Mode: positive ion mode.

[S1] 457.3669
81.0702 (4) (C6H9+)
95.0857 (9) (C7H11+)
107.0854 (5) (C8H11+)
109.1013 (17) (C8H13+)
121.1008 (8) (C9H13+)
123.1166 (8) (C9H15+)
133.1012 (6) (C10H13+)
135.1173 (5) (C10H15+)
139.1116 (5) (C9H15O+)
147.1167 (4) (C11H15+)
149.1325 (5) (C11H17+)
161.1324 (6) (C12H17+)
163.1481 (4) (C12H19+)
175.1474 (9) (C13H19+)
179.1789 (15) (C13H23+)
193.1584 (16) (C13H21O+)
201.1637 (4) (C15H21+)
203.1791 (13) (C15H23+)
211.1687 (21) (C13H23O2+)
217.1941 (6) (C16H25+)
221.1536 (4) (C14H21O2+)
233.1893 (10) (C16H25O+)
235.1687 (6) (C15H23O2+)
249.1846 (4) (C16H25O2+)
293.2112 (4) (C18H29O3+)
421.3457 (9) (C30H45O+)
439.3555 (39) (C30H47O2+)
457.3666 (100) (C30H49O3+ precursor)
-> Composition C30H49O3+; not identified further. Confidence 1.00. Retention time: 1202 s.

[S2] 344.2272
89.0599 (61) (C4H9O2+ (piece *CCOCCO))
133.0857 (48) (C6H13O3+ (piece *CCOCCOCCO))
177.1117 (12) (C8H17O4+ (piece *CCOCCOCCOCCO))
327.2004 (100) (C14H31O8+)
344.2284 (8) (C14H34NO8+ precursor)
-> C14H30O8, seen as [M+NH4]+; assigned to heptaethylene glycol, OCCOCCOCCOCCOCCOCCOCCO. Likely class: Organooxygen compounds. Confidence 0.94. Retention time: 1201 s.
Candidates for C14H30O8 [M+NH4]+, with the chance of each: heptaethylene glycol, OCCOCCOCCOCCOCCOCCOCCO: 0.94; not listed: 0.06

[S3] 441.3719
69.0704 (4) (C5H9+)
81.0704 (6) (C6H9+)
93.0701 (3) (C7H9+)
95.0858 (11) (C7H11+)
107.0856 (6) (C8H11+)
109.1012 (10) (C8H13+)
119.0855 (3) (C9H11+)
121.1010 (8) (C9H13+)
123.1166 (7) (C9H15+)
133.1009 (4) (C10H13+)
135.1164 (7) (C10H15+)
137.1324 (4) (C10H17+)
139.1115 (8) (C9H15O+)
147.1164 (6) (C11H15+)
149.1323 (6) (C11H17+)
161.1325 (4) (C12H17+)
163.1482 (4) (C12H19+)
175.1480 (3) (C13H19+)
177.1635 (5) (C13H21+)
191.1790 (7) (C14H23+)
201.1632 (4) (C15H21+)
203.1789 (9) (C15H23+)
207.1745 (3) (C14H23O+)
215.1797 (3) (C16H23+)
219.1737 (37) (C15H23O+)
233.1894 (19) (C16H25O+)
423.3617 (22) (C30H47O+)
441.3721 (100) (C30H49O2+ precursor)
-> C30H49O2+; most likely C30H48O2 as [M+H]+. No structure assigned. Likely class: Prenol lipids. Confidence 0.92. Retention time: 1202 s.

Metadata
Organism or sample type: Solanum cladotrichum
MS platform: Q Exactive Plus
Preparation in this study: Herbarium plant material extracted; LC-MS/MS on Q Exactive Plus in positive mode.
Run details: method: positive mode, Q Exactive Plus; material: herbarium plant specimen
Dataset: RFA Herbarium Solanum samples 2018
